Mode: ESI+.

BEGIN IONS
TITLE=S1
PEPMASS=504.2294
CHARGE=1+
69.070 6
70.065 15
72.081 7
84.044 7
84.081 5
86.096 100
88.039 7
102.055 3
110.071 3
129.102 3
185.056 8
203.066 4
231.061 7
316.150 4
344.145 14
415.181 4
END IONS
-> C20H34N5O10+; most likely C20H33N5O10 as [M+H]+. No structure assigned. Confidence 0.94. It comes off at 193 s.
Annotated peaks: 69.070: C5H9+; 70.065: C4H8N+; 72.081: C4H10N+; 84.044: C4H6NO+; 84.081: C5H10N+; 86.096: C5H12N+; 88.039: C3H6NO2+; 185.056: C7H9N2O4+; 231.061: C8H11N2O6+; 344.145: C14H22N3O7+

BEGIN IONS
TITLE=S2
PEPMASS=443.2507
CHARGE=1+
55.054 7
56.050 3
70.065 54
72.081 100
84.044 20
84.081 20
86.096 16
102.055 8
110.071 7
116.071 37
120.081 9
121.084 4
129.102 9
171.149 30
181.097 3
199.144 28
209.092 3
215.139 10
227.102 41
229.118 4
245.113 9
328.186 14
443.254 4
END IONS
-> C20H35N4O7+; most likely C20H34N4O7 as [M+H]+. No structure assigned. Confidence 0.99. It comes off at 202 s.
Candidates for C20H34N4O7 [M+H]+, with the chance of each: CC(C)C(N)C(=O)NC(C(=O)NC(CCC(=O)O)C(=O)N1CCCC1C(=O)O)C(C)C (in silico), p=0.18; other, p=0.82
Annotated peaks: 55.054: C4H7+; 70.065: C4H8N+; 72.081: C4H10N+; 84.044: C4H6NO+; 84.081: C5H10N+; 86.096: C5H12N+; 102.055: C4H8NO2+; 110.071: C5H8N3+; 116.071: C5H10NO2+; 120.081: C8H10N+; 129.102: C6H13N2O+; 171.149: C9H19N2O+; 199.144: C10H19N2O2+; 215.139: C10H19N2O3+; 227.102: C10H15N2O4+; 245.113: C10H17N2O5+; 328.186: C15H26N3O5+; 443.254: precursor

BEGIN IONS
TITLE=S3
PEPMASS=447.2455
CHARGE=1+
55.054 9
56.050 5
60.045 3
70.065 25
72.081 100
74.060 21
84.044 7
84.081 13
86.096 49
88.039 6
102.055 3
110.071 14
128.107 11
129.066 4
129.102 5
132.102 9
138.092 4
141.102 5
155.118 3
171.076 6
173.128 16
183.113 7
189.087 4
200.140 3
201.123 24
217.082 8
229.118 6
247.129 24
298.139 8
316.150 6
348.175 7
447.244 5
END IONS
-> C19H35N4O8+; most likely C19H34N4O8 as [M+H]+. No structure assigned. Confidence 0.92. It comes off at 212 s.
Candidates for C19H34N4O8 [M+H]+, with the chance of each: CC(C)CC(NC(=O)C(CO)NC(=O)C(CCC(=O)O)NC(=O)C(N)C(C)C)C(=O)O (in silico), p=0.19; other, p=0.81
Annotated peaks: 55.054: C4H7+; 56.050: C3H6N+; 70.065: C4H8N+; 72.081: C4H10N+; 74.060: C3H8NO+; 84.044: C4H6NO+; 84.081: C5H10N+; 86.096: C5H12N+; 88.039: C3H6NO2+; 110.071: C5H8N3+; 128.107: C7H14NO+; 129.102: C6H13N2O+; 132.102: C6H14NO2+; 141.102: C7H13N2O+; 171.076: C7H11N2O3+; 173.128: C8H17N2O2+; 183.113: C9H15N2O2+; 189.087: C7H13N2O4+; 201.123: C9H17N2O3+; 217.082: C8H13N2O5+; 229.118: C10H17N2O4+; 247.129: C10H19N2O5+; 298.139: C13H20N3O5+; 316.150: C13H22N3O6+; 348.175: C14H26N3O7+ (loss of C5H9NO); 447.244: precursor

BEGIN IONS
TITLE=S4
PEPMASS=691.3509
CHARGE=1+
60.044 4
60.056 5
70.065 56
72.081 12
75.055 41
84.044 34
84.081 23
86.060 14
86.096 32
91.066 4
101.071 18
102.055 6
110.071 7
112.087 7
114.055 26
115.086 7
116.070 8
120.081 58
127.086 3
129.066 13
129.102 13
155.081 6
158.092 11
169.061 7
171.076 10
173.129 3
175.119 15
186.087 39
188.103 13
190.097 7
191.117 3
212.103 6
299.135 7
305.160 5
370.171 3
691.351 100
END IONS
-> C30H47N10O9+; most likely C30H46N10O9 as [M+H]+. No structure assigned. Confidence 0.93. It comes off at 215 s.
Candidates for C30H46N10O9 [M+H]+, with the chance of each: CC(=O)NC(C)C(=O)NCC(=O)NC(CCC(N)=O)C(=O)NC(C)C(=O)NC(Cc1ccccc1)C(=O)NC(CCCNC(=N)N)C(=O)O (in silico), p=0.22; other, p=0.78
Annotated peaks: 60.044: C2H6NO+; 70.065: C4H8N+; 72.081: C4H10N+; 75.055: C2H7N2O+; 84.044: C4H6NO+; 84.081: C5H10N+; 86.060: C4H8NO+; 86.096: C5H12N+; 101.071: C4H9N2O+; 102.055: C4H8NO2+; 110.071: C5H8N3+; 112.087: C5H10N3+; 114.055: C5H8NO2+; 115.086: C5H11N2O+; 116.070: C5H10NO2+; 120.081: C8H10N+; 127.086: C6H11N2O+; 129.066: C5H9N2O2+; 129.102: C6H13N2O+; 155.081: C7H11N2O2+; 158.092: C6H12N3O2+; 169.061: C7H9N2O3+; 171.076: C7H11N2O3+; 173.129: C8H17N2O2+; 175.119: C6H15N4O2+; 186.087: C7H12N3O3+; 188.103: C7H14N3O3+; 190.097: C10H12N3O+; 191.117: C11H15N2O+; 212.103: C9H14N3O3+; 370.171: C15H24N5O6+; 691.351: precursor

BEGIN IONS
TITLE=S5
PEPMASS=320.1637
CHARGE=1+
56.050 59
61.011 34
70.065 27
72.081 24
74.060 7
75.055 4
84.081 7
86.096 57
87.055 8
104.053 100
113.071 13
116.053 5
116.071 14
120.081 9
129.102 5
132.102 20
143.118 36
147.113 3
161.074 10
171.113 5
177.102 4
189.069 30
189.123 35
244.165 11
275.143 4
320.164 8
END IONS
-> C13H26N3O4S+; most likely C13H25N3O4S as [M+H]+. No structure assigned. Confidence 1.00. It comes off at 227 s.
Annotated peaks: 56.050: C3H6N+; 61.011: C2H5S+; 70.065: C4H8N+; 72.081: C4H10N+; 74.060: C3H8NO+; 84.081: C5H10N+; 86.096: C5H12N+; 87.055: C3H7N2O+; 104.053: C4H10NS+; 113.071: C5H9N2O+; 116.053: C5H10NS+; 116.071: C5H10NO2+; 120.081: C8H10N+; 129.102: C6H13N2O+; 132.102: C6H14NO2+; 143.118: C7H15N2O+; 161.074: C6H13N2OS+; 171.113: C8H15N2O2+; 189.069: C7H13N2O2S+; 189.123: C8H17N2O3+; 244.165: C11H22N3O3+ (loss of C2H4OS); 320.164: precursor

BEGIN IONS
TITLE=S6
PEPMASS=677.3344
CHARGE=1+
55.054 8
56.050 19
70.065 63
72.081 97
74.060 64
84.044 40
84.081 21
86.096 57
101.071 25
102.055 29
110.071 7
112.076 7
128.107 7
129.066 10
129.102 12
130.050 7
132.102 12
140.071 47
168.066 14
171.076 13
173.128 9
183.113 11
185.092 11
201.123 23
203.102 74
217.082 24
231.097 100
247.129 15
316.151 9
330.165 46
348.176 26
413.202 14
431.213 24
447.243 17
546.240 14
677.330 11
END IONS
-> C28H49N6O13+; most likely C28H48N6O13 as [M+H]+. No structure assigned. Class: Carboxylic acids and derivatives. Confidence 0.98. It comes off at 230 s.
Candidates for C28H48N6O13 [M+H]+, with the chance of each: CC(C)CC(NC(=O)C(CC(=O)O)NC(=O)C(NC(=O)C(NC(=O)C(CCC(=O)O)NC(=O)C(N)C(C)O)C(C)C)C(C)O)C(=O)O (in silico), p=0.14; other, p=0.86
Annotated peaks: 55.054: C4H7+; 56.050: C3H6N+; 70.065: C4H8N+; 72.081: C4H10N+; 74.060: C3H8NO+; 84.044: C4H6NO+; 84.081: C5H10N+; 86.096: C5H12N+; 101.071: C4H9N2O+; 102.055: C4H8NO2+; 110.071: C5H8N3+; 112.076: C6H10NO+; 128.107: C7H14NO+; 129.066: C5H9N2O2+; 129.102: C6H13N2O+; 130.050: C5H8NO3+; 132.102: C6H14NO2+; 140.071: C7H10NO2+; 168.066: C8H10NO3+; 171.076: C7H11N2O3+; 173.128: C8H17N2O2+; 183.113: C9H15N2O2+; 185.092: C8H13N2O3+; 201.123: C9H17N2O3+; 203.102: C8H15N2O4+; 217.082: C8H13N2O5+; 231.097: C9H15N2O5+; 316.151: C13H22N3O6+; 330.165: C14H24N3O6+; 348.176: C14H26N3O7+; 546.240: C22H36N5O11+; 677.330: precursor

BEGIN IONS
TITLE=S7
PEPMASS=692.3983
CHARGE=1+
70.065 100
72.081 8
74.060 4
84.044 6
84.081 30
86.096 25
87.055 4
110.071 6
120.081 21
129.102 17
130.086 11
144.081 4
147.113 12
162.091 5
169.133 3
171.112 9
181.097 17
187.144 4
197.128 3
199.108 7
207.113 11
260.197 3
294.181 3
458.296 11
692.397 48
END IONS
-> C33H54N7O9+; most likely C33H53N7O9 as [M+H]+. No structure assigned. Class: Polypeptides. Confidence 0.94. It comes off at 231 s.
Candidates for C33H53N7O9 [M+H]+, with the chance of each: CC(C)CC(NC(=O)C(NC(=O)C1CCCN1C(=O)C(Cc1ccccc1)NC(=O)C(N)CO)C(C)O)C(=O)NC(CCCCN)C(=O)O (in silico), p=0.11; other, p=0.89
Annotated peaks: 70.065: C4H8N+; 72.081: C4H10N+; 74.060: C3H8NO+; 84.044: C4H6NO+; 84.081: C5H10N+; 86.096: C5H12N+; 110.071: C5H8N3+; 120.081: C8H10N+; 129.102: C6H13N2O+; 130.086: C6H12NO2+; 144.081: C10H10N+; 147.113: C6H15N2O2+; 162.091: C10H12NO+; 171.112: C8H15N2O2+; 181.097: C9H13N2O2+; 187.144: C9H19N2O2+; 199.108: C9H15N2O3+; 207.113: C11H15N2O2+; 458.296: C21H40N5O6+; 692.397: precursor

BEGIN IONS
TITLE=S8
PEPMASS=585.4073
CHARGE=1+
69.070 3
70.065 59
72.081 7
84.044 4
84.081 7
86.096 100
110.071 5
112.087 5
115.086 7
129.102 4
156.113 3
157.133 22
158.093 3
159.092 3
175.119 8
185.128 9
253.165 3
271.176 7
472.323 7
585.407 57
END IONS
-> C27H53N8O6+; most likely C27H52N8O6 as [M+H]+. No structure assigned. Confidence 0.96. It comes off at 250 s.
Annotated peaks: 70.065: C4H8N+; 72.081: C4H10N+; 84.081: C5H10N+; 86.096: C5H12N+; 110.071: C5H8N3+; 112.087: C5H10N3+; 115.086: C5H11N2O+; 157.133: C8H17N2O+; 175.119: C6H15N4O2+; 185.128: C9H17N2O2+; 271.176: C12H23N4O3+; 472.323: C21H42N7O5+; 585.407: precursor

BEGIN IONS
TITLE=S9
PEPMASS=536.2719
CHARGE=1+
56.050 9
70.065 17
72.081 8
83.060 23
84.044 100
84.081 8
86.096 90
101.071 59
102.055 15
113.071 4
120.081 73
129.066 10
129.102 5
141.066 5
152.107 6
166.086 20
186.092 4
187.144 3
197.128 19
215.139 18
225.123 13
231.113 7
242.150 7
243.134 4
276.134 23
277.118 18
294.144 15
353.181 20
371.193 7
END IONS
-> C25H38N5O8+; most likely C25H37N5O8 as [M+H]+. No structure assigned. Confidence 0.91. It comes off at 251 s.
Candidates for C25H37N5O8 [M+H]+, with the chance of each: CC(C)CC(NC(=O)C(N)CCC(=O)O)C(=O)NC(CCC(N)=O)C(=O)NC(Cc1ccccc1)C(=O)O (in silico), p=0.15; other, p=0.85
Annotated peaks: 56.050: C3H6N+; 70.065: C4H8N+; 72.081: C4H10N+; 83.060: C4H7N2+; 84.044: C4H6NO+; 84.081: C5H10N+; 86.096: C5H12N+; 101.071: C4H9N2O+; 102.055: C4H8NO2+; 120.081: C8H10N+; 129.066: C5H9N2O2+; 129.102: C6H13N2O+; 141.066: C6H9N2O2+; 152.107: C9H14NO+; 166.086: C9H12NO2+; 197.128: C10H17N2O2+; 215.139: C10H19N2O3+; 225.123: C11H17N2O3+; 231.113: C13H15N2O2+; 242.150: C11H20N3O3+; 276.134: C14H18N3O3+; 277.118: C14H17N2O4+; 294.144: C14H20N3O4+; 353.181: C16H25N4O5+; 371.193: C16H27N4O6+

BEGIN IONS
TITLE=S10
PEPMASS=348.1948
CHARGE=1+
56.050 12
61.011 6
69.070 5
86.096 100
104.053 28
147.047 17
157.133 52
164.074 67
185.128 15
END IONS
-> C15H30N3O4S+; most likely C15H29N3O4S as [M+H]+. No structure assigned. Confidence 1.00. It comes off at 251 s.
Candidates for C15H29N3O4S [M+H]+, with the chance of each: CCC(C)C(NC(=O)C(C)N)C(=O)NC(CCSC)C(=O)OC (in silico), p=0.11; other, p=0.89
Annotated peaks: 56.050: C3H6N+; 61.011: C2H5S+; 69.070: C5H9+; 86.096: C5H12N+; 104.053: C4H10NS+; 147.047: C6H11O2S+; 157.133: C8H17N2O+; 164.074: C6H14NO2S+; 185.128: C9H17N2O2+

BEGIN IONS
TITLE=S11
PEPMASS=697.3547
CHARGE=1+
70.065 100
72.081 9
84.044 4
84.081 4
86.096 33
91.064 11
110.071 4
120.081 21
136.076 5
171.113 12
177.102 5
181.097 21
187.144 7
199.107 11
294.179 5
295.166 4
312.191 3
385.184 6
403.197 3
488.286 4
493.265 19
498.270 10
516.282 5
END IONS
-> C35H49N6O9+; most likely C35H48N6O9 as [M+H]+. No structure assigned. Confidence 0.93. It comes off at 268 s.
Candidates for C35H48N6O9 [M+H]+, with the chance of each: CCC(C)C(NC(=O)C(NC(=O)C1CCCN1C(=O)C(Cc1ccccc1)NC(=O)CN)C(C)O)C(=O)NC(Cc1ccc(O)cc1)C(=O)O (in silico), p=0.19; other, p=0.81
Annotated peaks: 70.065: C4H8N+; 72.081: C4H10N+; 84.044: C4H6NO+; 86.096: C5H12N+; 120.081: C8H10N+; 136.076: C8H10NO+; 171.113: C8H15N2O2+; 177.102: C10H13N2O+; 181.097: C9H13N2O2+; 187.144: C9H19N2O2+; 199.107: C9H15N2O3+; 385.184: C19H29O8+; 493.265: C24H37N4O7+; 516.282: C26H38N5O6+

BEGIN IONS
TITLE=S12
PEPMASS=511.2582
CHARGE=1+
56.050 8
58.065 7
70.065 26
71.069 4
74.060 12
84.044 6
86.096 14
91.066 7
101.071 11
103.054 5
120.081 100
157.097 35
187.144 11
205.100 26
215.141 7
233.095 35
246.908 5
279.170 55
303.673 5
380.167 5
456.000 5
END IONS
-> C24H39N4O6S+; most likely C24H38N4O6S as [M+H]+. No structure assigned. Confidence 0.98. It comes off at 275 s.
Annotated peaks: 56.050: C3H6N+; 58.065: C3H8N+; 70.065: C4H8N+; 74.060: C3H8NO+; 84.044: C4H6NO+; 86.096: C5H12N+; 101.071: C4H9N2O+; 103.054: C8H7+; 120.081: C8H10N+; 157.097: C7H13N2O2+; 187.144: C9H19N2O2+; 279.170: C15H23N2O3+; 380.167: C23H26NO2S+

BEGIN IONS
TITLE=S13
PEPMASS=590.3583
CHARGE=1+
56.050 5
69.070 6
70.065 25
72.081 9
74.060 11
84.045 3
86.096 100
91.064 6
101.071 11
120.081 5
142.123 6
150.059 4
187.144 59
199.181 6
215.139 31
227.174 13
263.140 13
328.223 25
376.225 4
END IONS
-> C27H52N5O7S+; most likely C27H51N5O7S as [M+H]+. No structure assigned. Class: Carboxylic acids and derivatives. Confidence 0.95. It comes off at 280 s.
Annotated peaks: 56.050: C3H6N+; 69.070: C5H9+; 70.065: C4H8N+; 72.081: C4H10N+; 74.060: C3H8NO+; 86.096: C5H12N+; 101.071: C4H9N2O+; 120.081: C8H10N+; 142.123: C8H16NO+; 150.059: C5H12NO2S+; 187.144: C9H19N2O2+; 199.181: C11H23N2O+; 215.139: C10H19N2O3+; 263.140: C14H19N2O3+; 328.223: C16H30N3O4+

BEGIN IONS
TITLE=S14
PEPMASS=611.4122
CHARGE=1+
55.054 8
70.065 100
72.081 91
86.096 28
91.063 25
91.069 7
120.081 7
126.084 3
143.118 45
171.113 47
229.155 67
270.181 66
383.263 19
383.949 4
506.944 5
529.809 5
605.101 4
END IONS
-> C30H55N6O7+; most likely C30H54N6O7 as [M+H]+. No structure assigned. Confidence 0.99. It comes off at 288 s.
Annotated peaks: 55.054: C4H7+; 70.065: C4H8N+; 72.081: C4H10N+; 86.096: C5H12N+; 120.081: C8H10N+; 143.118: C7H15N2O+; 171.113: C8H15N2O2+; 229.155: C11H21N2O3+; 270.181: C13H24N3O3+

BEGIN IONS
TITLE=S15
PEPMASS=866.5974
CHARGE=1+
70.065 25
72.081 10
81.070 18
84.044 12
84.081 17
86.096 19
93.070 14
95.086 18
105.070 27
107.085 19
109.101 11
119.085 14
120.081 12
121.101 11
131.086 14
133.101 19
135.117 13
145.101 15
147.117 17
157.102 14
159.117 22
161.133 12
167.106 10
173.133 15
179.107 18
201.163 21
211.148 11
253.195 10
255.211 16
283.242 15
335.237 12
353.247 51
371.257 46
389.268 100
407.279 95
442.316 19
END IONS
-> Composition C48H84NO12+; not identified further. Another ion of the same compound would help confirm this. Confidence 0.97. It comes off at 312 s.
Annotated peaks: 70.065: C4H8N+; 72.081: C4H10N+; 81.070: C6H9+; 84.044: C4H6NO+; 84.081: C5H10N+; 86.096: C5H12N+; 93.070: C7H9+; 95.086: C7H11+; 105.070: C8H9+; 107.085: C8H11+; 109.101: C8H13+; 119.085: C9H11+; 120.081: C8H10N+; 121.101: C9H13+; 131.086: C10H11+; 133.101: C10H13+; 135.117: C10H15+; 145.101: C11H13+; 147.117: C11H15+; 157.102: C12H13+; 159.117: C12H15+; 161.133: C12H17+; 167.106: C10H15O2+; 173.133: C13H17+; 179.107: C11H15O2+; 201.163: C15H21+; 211.148: C16H19+; 253.195: C19H25+; 255.211: C19H27+; 283.242: C21H31+; 335.237: C24H31O+; 353.247: C24H33O2+; 371.257: C24H35O3+; 389.268: C24H37O4+; 407.279: C24H39O5+; 442.316: C24H44NO6+

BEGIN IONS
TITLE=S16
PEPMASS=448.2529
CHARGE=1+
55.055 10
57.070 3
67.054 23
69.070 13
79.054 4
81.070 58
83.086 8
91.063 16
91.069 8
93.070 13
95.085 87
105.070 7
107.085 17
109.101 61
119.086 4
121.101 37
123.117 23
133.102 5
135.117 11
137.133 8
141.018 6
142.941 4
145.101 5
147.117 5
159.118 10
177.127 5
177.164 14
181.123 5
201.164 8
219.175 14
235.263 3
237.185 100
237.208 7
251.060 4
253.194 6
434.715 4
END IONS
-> C21H38NO9+; most likely C21H34O9 as [M+NH4]+. No structure assigned. Confidence 0.97. It comes off at 329 s.
Annotated peaks: 55.055: C4H7+; 67.054: C5H7+; 69.070: C5H9+; 79.054: C6H7+; 81.070: C6H9+; 83.086: C6H11+; 93.070: C7H9+; 95.085: C7H11+; 105.070: C8H9+; 107.085: C8H11+; 109.101: C8H13+; 119.086: C9H11+; 121.101: C9H13+; 123.117: C9H15+; 133.102: C10H13+; 135.117: C10H15+; 137.133: C10H17+; 141.018: C6H5O4+; 145.101: C11H13+; 147.117: C11H15+; 159.118: C12H15+; 177.127: C12H17O+; 177.164: C13H21+; 181.123: C11H17O2+; 201.164: C15H21+; 219.175: C15H23O+; 237.185: C15H25O2+; 253.194: C19H25+

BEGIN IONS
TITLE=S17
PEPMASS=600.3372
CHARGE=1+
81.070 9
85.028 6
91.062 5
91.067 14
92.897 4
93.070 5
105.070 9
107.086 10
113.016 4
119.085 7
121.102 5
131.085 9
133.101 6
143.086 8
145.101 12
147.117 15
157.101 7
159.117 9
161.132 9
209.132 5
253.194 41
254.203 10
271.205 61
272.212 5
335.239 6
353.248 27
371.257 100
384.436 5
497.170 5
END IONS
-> C30H50NO11+; most likely C30H46O11 as [M+NH4]+. No structure assigned. Confidence 0.96. It comes off at 332 s.
Annotated peaks: 81.070: C6H9+; 85.028: C4H5O2+; 93.070: C7H9+; 105.070: C8H9+; 107.086: C8H11+; 119.085: C9H11+; 121.102: C9H13+; 131.085: C10H11+; 133.101: C10H13+; 143.086: C11H11+; 145.101: C11H13+; 147.117: C11H15+; 157.101: C12H13+; 159.117: C12H15+; 161.132: C12H17+; 209.132: C16H17+; 254.203: C19H26+•; 271.205: C19H27O+; 371.257: C24H35O3+

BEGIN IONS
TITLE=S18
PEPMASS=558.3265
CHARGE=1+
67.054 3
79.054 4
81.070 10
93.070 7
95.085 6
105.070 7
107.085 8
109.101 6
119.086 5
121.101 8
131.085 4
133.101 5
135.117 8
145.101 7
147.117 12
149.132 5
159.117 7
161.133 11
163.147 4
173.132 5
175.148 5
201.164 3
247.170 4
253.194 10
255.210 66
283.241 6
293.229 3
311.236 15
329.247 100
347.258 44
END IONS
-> C28H48NO10+; most likely C28H44O10 as [M+NH4]+. No structure assigned. Class: Steroids and steroid derivatives. Confidence 0.98. It comes off at 347 s.
Annotated peaks: 81.070: C6H9+; 93.070: C7H9+; 95.085: C7H11+; 105.070: C8H9+; 107.085: C8H11+; 109.101: C8H13+; 119.086: C9H11+; 121.101: C9H13+; 133.101: C10H13+; 135.117: C10H15+; 145.101: C11H13+; 147.117: C11H15+; 149.132: C11H17+; 159.117: C12H15+; 161.133: C12H17+; 163.147: C12H19+; 173.132: C13H17+; 175.148: C13H19+; 247.170: C16H23O2+; 253.194: C19H25+; 255.210: C19H27+; 283.241: C21H31+; 329.247: C22H33O2+; 347.258: C22H35O3+

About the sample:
Organism: Mus musculus
Acquired on: Q Exactive
Genotype: Baat knockout
Material: jejunum
Extract: 70% methanol
Dataset: BAAT knockout mouse metabolome
Repository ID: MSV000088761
